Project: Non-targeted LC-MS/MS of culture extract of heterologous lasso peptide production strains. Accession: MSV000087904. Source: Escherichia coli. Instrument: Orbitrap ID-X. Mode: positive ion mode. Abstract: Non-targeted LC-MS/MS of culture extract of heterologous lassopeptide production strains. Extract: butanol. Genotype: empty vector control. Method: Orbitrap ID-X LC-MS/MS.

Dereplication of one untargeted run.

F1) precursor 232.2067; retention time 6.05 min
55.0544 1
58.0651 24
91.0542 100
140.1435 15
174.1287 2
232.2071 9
Ion formula C16H26N+; adduct and structure open. (p = 1.00).
Peaks:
- 58.0651 C3H8N+
- 91.0542 C7H7+
- 140.1435 C9H18N+ (C7H8 lost)
- 232.2071 precursor

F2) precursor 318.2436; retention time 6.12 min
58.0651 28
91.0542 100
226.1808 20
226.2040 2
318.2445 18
Ion formula C20H32NO2+; adduct and structure open. (p = 1.00).
Peaks:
- 58.0651 C3H8N+
- 91.0542 C7H7+
- 226.1808 C13H24NO2+ (C7H8 lost)
- 318.2445 precursor

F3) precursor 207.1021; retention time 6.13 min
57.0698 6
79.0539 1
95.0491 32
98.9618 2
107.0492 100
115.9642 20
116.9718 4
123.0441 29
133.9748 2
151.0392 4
Ion formula C12H15O3+; adduct and structure open. (p = 0.99).
Peaks:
- 57.0698 C4H9+
- 95.0491 C6H7O+
- 107.0492 C7H7O+
- 123.0441 C7H7O2+ (C5H8O lost)

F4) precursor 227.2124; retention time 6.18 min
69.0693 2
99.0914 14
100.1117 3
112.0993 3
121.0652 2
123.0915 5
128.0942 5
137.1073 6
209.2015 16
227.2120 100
Tentative composition C13H27N2O+. (p = 0.87).
Peaks:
- 69.0693 C5H9+
- 99.0914 C5H11N2+
- 100.1117 C6H14N+
- 121.0652 C8H9O+
- 123.0915 C7H11N2+
- 209.2015 C13H25N2+ (H2O lost)
- 227.2120 precursor

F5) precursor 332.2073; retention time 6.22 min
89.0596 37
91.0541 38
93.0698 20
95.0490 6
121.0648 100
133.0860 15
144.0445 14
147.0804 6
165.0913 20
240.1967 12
Ion formula C16H30NO6+; adduct and structure open. (p = 1.00).
Peaks:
- 89.0596 C4H9O2+
- 91.0541 C7H7+
- 93.0698 C7H9+
- 95.0490 C6H7O+
- 121.0648 C8H9O+
- 133.0860 C6H13O3+
- 147.0804 C10H11O+
- 165.0913 C10H13O2+
- 240.1967 C14H26NO2+ (C2H4O4 lost)

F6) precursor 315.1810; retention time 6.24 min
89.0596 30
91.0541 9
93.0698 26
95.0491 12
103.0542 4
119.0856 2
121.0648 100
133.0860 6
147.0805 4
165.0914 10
Ion formula C16H27O6+; adduct and structure open. (p = 1.00).
Peaks:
- 89.0596 C4H9O2+
- 91.0541 C7H7+
- 93.0698 C7H9+
- 95.0491 C6H7O+
- 103.0542 C8H7+
- 121.0648 C8H9O+
- 133.0860 C6H13O3+
- 165.0914 C10H13O2+

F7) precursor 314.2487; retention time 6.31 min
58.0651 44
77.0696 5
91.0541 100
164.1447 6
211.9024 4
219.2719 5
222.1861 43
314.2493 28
Ion formula C21H32NO+; adduct and structure open. (p = 0.99).
Peaks:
- 58.0651 C3H8N+
- 91.0541 C7H7+
- 222.1861 C14H24NO+ (C7H8 lost)
- 314.2493 precursor

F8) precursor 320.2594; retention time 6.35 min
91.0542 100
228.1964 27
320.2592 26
C20H34NO2+; most likely C20H34NO2 as [M]+. No structure assigned. (p = 0.94).
Peaks:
- 91.0542 C7H7+
- 228.1964 C13H26NO2+ (C7H8 lost)
- 320.2592 precursor
Possible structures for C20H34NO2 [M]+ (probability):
- 17% C[N+](C)(CCCCCCCCCCC(=O)O)Cc1ccccc1 (in silico)
- 83% not listed

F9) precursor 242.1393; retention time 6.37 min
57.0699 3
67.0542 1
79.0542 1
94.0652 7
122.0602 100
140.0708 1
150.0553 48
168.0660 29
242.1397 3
C12H20NO4+; most likely C12H19NO4 as [M+H]+. No structure assigned. (p = 0.99).
Peaks:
- 94.0652 C6H8N+
- 122.0602 C7H8NO+
- 168.0660 C8H10NO3+ (C4H10O lost)
- 242.1397 precursor

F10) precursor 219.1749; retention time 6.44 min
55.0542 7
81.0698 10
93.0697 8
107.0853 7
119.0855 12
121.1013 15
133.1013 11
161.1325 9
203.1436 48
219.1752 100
Ion formula C15H23O+; adduct and structure open. Likely class: Benzene and substituted derivatives. (p = 1.00).
Peaks:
- 55.0542 C4H7+
- 81.0698 C6H9+
- 93.0697 C7H9+
- 107.0853 C8H11+
- 119.0855 C9H11+
- 121.1013 C9H13+ (C6H10O lost)
- 133.1013 C10H13+ (C5H10O lost)
- 161.1325 C12H17+ (C3H6O lost)
- 203.1436 C14H19O+ (CH4 lost)
- 219.1752 precursor

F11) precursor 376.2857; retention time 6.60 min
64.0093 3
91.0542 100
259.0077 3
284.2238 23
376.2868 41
Ion formula C23H38NO3+; adduct and structure open. (p = 1.00).
Peaks:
- 91.0542 C7H7+
- 376.2868 precursor

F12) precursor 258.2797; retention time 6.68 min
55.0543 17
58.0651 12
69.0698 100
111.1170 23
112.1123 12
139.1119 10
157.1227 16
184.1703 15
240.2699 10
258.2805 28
C16H36NO+; most likely C16H35NO as [M+H]+. No structure assigned. (p = 0.95).
Peaks:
- 55.0543 C4H7+
- 58.0651 C3H8N+
- 69.0698 C5H9+
- 111.1170 C8H15+
- 112.1123 C7H14N+
- 258.2805 precursor

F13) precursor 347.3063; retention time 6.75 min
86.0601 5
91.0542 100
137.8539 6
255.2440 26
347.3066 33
Ion formula C22H39N2O+; adduct and structure open. (p = 0.93).
Peaks:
- 86.0601 C4H8NO+
- 91.0542 C7H7+
- 255.2440 C15H31N2O+ (C7H8 lost)
- 347.3066 precursor
Possible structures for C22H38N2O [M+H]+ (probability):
- 15% 1-benzyl-1-tetradecylurea, CCCCCCCCCCCCCCN(Cc1ccccc1)C(N)=O
- 85% not listed

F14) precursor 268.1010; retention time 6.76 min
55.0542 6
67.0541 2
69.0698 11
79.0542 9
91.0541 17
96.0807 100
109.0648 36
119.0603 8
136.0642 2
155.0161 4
C13H18NO3S+; most likely C13H17NO3S as [M+H]+. No structure assigned. (p = 0.98).
Peaks:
- 55.0542 C4H7+
- 69.0698 C5H9+
- 79.0542 C6H7+
- 91.0541 C7H7+
- 96.0807 C6H10N+
- 109.0648 C7H9O+
- 155.0161 C7H7O2S+
Possible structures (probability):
- 30% 5-cyanopentyl 4-methylbenzenesulfonate, Cc1ccc(S(=O)(=O)OCCCCCC#N)cc1 as [M+H]+
- 7% (cyclohexylideneamino) 4-methylbenzenesulfonate, Cc1ccc(S(=O)(=O)ON=C2CCCCC2)cc1 as [M+H]+
- 3% 6-[(4-methylphenyl)sulfonylamino]hexanoic acid, Cc1ccc(S(=O)(=O)NCCCCCC(=O)O)cc1 as [M+H-H2O]+
- 60% not listed

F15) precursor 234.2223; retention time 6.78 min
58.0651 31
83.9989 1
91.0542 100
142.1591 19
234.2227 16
C16H28N+; most likely C16H27N as [M+H]+. No structure assigned. (p = 0.94).
Peaks:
- 58.0651 C3H8N+
- 91.0542 C7H7+
- 142.1591 C9H20N+ (C7H8 lost)
- 234.2227 precursor

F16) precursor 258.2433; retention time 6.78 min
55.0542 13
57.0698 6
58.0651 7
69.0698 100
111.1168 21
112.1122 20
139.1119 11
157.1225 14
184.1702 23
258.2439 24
C15H32NO2+; most likely C15H31NO2 as [M+H]+. No structure assigned. Likely class: Fatty Acyls. (p = 0.92).
Peaks:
- 55.0542 C4H7+
- 57.0698 C4H9+
- 58.0651 C3H8N+
- 69.0698 C5H9+
- 111.1168 C8H15+
- 112.1122 C7H14N+
- 139.1119 C9H15O+
- 157.1225 C9H17O2+
- 184.1702 C11H22NO+ (C4H10O lost)
- 258.2439 precursor

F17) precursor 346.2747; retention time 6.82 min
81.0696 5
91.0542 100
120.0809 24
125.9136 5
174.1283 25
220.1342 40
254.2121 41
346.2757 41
Ion formula C22H36NO2+; adduct and structure open. (p = 0.95).
Peaks:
- 81.0696 C6H9+
- 91.0542 C7H7+
- 120.0809 C8H10N+
- 174.1283 C12H16N+
- 254.2121 C15H28NO2+ (C7H8 lost)
- 346.2757 precursor

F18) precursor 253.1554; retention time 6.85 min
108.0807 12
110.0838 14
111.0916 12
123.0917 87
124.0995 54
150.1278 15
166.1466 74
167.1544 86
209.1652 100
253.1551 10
C13H21N2O3+; most likely C13H20N2O3 as [M+H]+. No structure assigned. (p = 0.98).
Peaks:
- 108.0807 C7H10N+
- 111.0916 C6H11N2+
- 123.0917 C7H11N2+
- 150.1278 C10H16N+
- 167.1544 C10H19N2+ (C3H2O3 lost)
- 209.1652 C12H21N2O+ (CO2 lost)
- 253.1551 precursor

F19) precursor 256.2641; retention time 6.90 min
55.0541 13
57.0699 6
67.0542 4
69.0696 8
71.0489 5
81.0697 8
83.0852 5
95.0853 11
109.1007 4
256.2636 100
Ion formula C16H34NO+; adduct and structure open. (p = 1.00).
Peaks:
- 55.0541 C4H7+
- 57.0699 C4H9+
- 67.0542 C5H7+
- 69.0696 C5H9+
- 71.0489 C4H7O+
- 81.0697 C6H9+
- 83.0852 C6H11+
- 95.0853 C7H11+
- 109.1007 C8H13+
- 256.2636 precursor

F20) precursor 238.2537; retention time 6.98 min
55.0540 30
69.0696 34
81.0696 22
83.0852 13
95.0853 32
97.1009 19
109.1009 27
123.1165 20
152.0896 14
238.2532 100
Ion formula C16H32N+; adduct and structure open. (p = 1.00).
Peaks:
- 55.0540 C4H7+
- 69.0696 C5H9+
- 81.0696 C6H9+
- 83.0852 C6H11+
- 95.0853 C7H11+
- 97.1009 C7H13+
- 109.1009 C8H13+
- 123.1165 C9H15+
- 238.2532 precursor

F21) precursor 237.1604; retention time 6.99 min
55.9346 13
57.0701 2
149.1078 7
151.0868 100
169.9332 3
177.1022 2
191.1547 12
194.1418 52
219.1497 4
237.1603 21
C13H21N2O2+; most likely C13H20N2O2 as [M+H]+. No structure assigned. (p = 0.73).
Peaks:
- 149.1078 C9H13N2+ (C4H8O2 lost)
- 151.0868 C8H11N2O+ (C5H10O lost)
- 191.1547 C12H19N2+ (CH2O2 lost)
- 194.1418 C11H18N2O+•
- 219.1497 C13H19N2O+ (H2O lost)
- 237.1603 precursor

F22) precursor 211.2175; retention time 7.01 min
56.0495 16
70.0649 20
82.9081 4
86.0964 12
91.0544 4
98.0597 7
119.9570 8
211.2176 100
Ion formula C13H27N2+; adduct and structure open. (p = 0.98).
Peaks:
- 56.0495 C3H6N+
- 70.0649 C4H8N+
- 86.0964 C5H12N+
- 91.0544 C7H7+
- 211.2176 precursor
Possible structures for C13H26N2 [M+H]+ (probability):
- 46% 4-(3-piperidin-4-ylpropyl)piperidine, C(CC1CCNCC1)CC1CCNCC1
- 54% not listed

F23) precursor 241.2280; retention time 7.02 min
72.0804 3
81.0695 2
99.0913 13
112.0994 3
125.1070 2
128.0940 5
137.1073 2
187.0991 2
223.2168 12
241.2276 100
C14H29N2O+; most likely C14H28N2O as [M+H]+. No structure assigned. (p = 0.72).
Peaks:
- 72.0804 C4H10N+
- 81.0695 C6H9+
- 99.0913 C5H11N2+
- 125.1070 C7H13N2+
- 223.2168 C14H27N2+ (H2O lost)
- 241.2276 precursor

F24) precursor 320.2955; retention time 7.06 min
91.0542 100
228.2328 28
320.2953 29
Ion formula C21H38NO+; adduct and structure open. (p = 1.00).
Peaks:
- 91.0542 C7H7+
- 228.2328 C14H30NO+ (C7H8 lost)
- 320.2953 precursor
Possible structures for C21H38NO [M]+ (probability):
- 18% benzyl-(2-hydroxydodecyl)-dimethylazanium, CCCCCCCCCCC(O)C[N+](C)(C)Cc1ccccc1
- 12% benzyl-(12-hydroxydodecyl)-dimethylazanium, C[N+](C)(CCCCCCCCCCCCO)Cc1ccccc1
- 5% benzyl-(11-hydroxydodecyl)-dimethylazanium, CC(O)CCCCCCCCCC[N+](C)(C)Cc1ccccc1
- 65% not listed

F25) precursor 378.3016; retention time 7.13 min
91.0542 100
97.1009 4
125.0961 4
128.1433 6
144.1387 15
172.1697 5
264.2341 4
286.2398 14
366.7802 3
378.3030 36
Ion formula C23H40NO3+; adduct and structure open. (p = 0.98).
Peaks:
- 91.0542 C7H7+
- 128.1433 C8H18N+
- 144.1387 C8H18NO+
- 172.1697 C10H22NO+
- 378.3030 precursor

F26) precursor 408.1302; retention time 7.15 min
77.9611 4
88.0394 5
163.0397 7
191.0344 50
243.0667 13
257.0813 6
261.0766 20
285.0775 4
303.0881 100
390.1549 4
Not annotated.

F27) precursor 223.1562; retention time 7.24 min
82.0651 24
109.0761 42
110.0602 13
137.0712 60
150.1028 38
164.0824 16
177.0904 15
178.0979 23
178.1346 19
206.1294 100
Tentative composition C11H19N4O+. (p = 0.64).
Peaks:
- 82.0651 C5H8N+
- 109.0761 C6H9N2+
- 110.0602 C6H8NO+
- 137.0712 C7H9N2O+ (C4H10N2 lost)
- 150.1028 C8H12N3+ (C3H7NO lost)
- 164.0824 C8H10N3O+ (C3H9N lost)
- 177.0904 C9H11N3O+•
- 178.0979 C9H12N3O+ (C2H7N lost)
- 178.1346 C10H16N3+ (CH3NO lost)
- 206.1294 C11H16N3O+ (NH3 lost)

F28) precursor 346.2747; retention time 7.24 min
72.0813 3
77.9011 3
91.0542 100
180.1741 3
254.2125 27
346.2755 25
Ion formula C22H36NO2+; adduct and structure open. (p = 0.99).
Peaks:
- 91.0542 C7H7+
- 346.2755 precursor

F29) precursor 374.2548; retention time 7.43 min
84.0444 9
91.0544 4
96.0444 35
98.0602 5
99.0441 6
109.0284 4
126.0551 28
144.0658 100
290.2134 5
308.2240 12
Ion formula C19H36NO6+; adduct and structure open. (p = 0.93).
Peaks:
- 84.0444 C4H6NO+
- 96.0444 C5H6NO+
- 98.0602 C5H8NO+
- 99.0441 C5H7O2+
- 126.0551 C6H8NO2+
- 144.0658 C6H10NO3+

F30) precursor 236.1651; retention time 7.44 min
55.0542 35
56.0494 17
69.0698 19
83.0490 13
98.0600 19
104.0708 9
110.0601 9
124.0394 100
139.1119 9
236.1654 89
Ion formula C14H22NO2+; adduct and structure open. (p = 0.97).
Peaks:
- 55.0542 C4H7+
- 56.0494 C3H6N+
- 69.0698 C5H9+
- 83.0490 C5H7O+
- 98.0600 C5H8NO+
- 104.0708 C4H10NO2+
- 110.0601 C6H8NO+
- 124.0394 C6H6NO2+
- 139.1119 C9H15O+ (C5H7NO lost)
- 236.1654 precursor
Possible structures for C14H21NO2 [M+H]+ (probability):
- 6% 5-hexyl-1,2,5,6-tetrahydroindolizine-3,7-dione, CCCCCCC1CC(=O)C=C2CCC(=O)N21
- 4% CCCCCCC1CC(=O)C2=C(NCC=C2)O1 (in silico)
- 90% not listed

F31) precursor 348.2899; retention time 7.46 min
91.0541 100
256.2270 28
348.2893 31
C22H38NO2+; most likely C22H38NO2 as [M]+. No structure assigned. (p = 0.97).
Peaks:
- 91.0541 C7H7+
- 256.2270 C15H30NO2+ (C7H8 lost)
- 348.2893 precursor
Possible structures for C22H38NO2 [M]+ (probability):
- 16% C[N+](C)(CCCCCCCCCCCCC(=O)O)Cc1ccccc1 (in silico)
- 7% Benzyl-(1-methoxycarbonyl-undecyl)-dimethyl-ammonium, CCCCCCCCCCC(C(=O)OC)[N+](C)(C)Cc1ccccc1
- 77% not listed

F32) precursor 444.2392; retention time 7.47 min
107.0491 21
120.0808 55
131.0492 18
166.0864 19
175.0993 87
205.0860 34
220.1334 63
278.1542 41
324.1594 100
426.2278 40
Ion formula C25H34NO6+; adduct and structure open. (p = 0.97).
Peaks:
- 107.0491 C7H7O+
- 120.0808 C8H10N+
- 131.0492 C9H7O+
- 166.0864 C9H12NO2+
- 175.0993 C11H13NO+•
- 205.0860 C12H13O3+
- 220.1334 C13H18NO2+
- 278.1542 C19H20NO+
- 324.1594 C20H22NO3+
- 426.2278 C25H32NO5+ (H2O lost)

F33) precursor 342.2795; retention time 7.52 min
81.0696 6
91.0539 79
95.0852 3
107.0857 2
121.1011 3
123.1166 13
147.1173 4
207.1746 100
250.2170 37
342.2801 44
Ion formula C23H36NO+; adduct and structure open. (p = 0.98).
Peaks:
- 81.0696 C6H9+
- 91.0539 C7H7+
- 123.1166 C9H15+
- 207.1746 C14H23O+
- 250.2170 C16H28NO+ (C7H8 lost)
- 342.2801 precursor

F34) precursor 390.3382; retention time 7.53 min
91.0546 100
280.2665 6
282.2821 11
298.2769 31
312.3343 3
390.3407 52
Unknown.

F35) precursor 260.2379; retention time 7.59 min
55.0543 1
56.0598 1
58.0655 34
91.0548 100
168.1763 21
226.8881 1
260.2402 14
Ion formula C18H30N+; adduct and structure open. (p = 1.00).
Peaks:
- 58.0655 C3H8N+
- 91.0548 C7H7+
- 260.2402 precursor

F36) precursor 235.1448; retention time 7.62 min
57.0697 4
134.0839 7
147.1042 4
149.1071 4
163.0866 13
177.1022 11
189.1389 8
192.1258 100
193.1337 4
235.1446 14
C13H19N2O2+; most likely C13H18N2O2 as [M+H]+. No structure assigned. (p = 0.85).
Peaks:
- 163.0866 C9H11N2O+ (C4H8O lost)
- 177.1022 C10H13N2O+ (C3H6O lost)
- 189.1389 C12H17N2+ (CH2O2 lost)
- 192.1258 C11H16N2O+•
- 193.1337 C11H17N2O+ (C2H2O lost)
- 235.1446 precursor

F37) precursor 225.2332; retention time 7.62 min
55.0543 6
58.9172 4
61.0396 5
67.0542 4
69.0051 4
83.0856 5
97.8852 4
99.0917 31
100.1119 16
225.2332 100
Ion formula C14H29N2+; adduct and structure open. (p = 0.96).
Peaks:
- 55.0543 C4H7+
- 67.0542 C5H7+
- 83.0856 C6H11+
- 99.0917 C5H11N2+
- 100.1119 C6H14N+
- 225.2332 precursor

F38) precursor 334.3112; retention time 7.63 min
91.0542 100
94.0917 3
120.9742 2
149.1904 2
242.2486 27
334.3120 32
Ion formula C22H40NO+; adduct and structure open. Likely class: Benzene and substituted derivatives. (p = 1.00).
Peaks:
- 91.0542 C7H7+
- 242.2486 C15H32NO+ (C7H8 lost)
- 334.3120 precursor
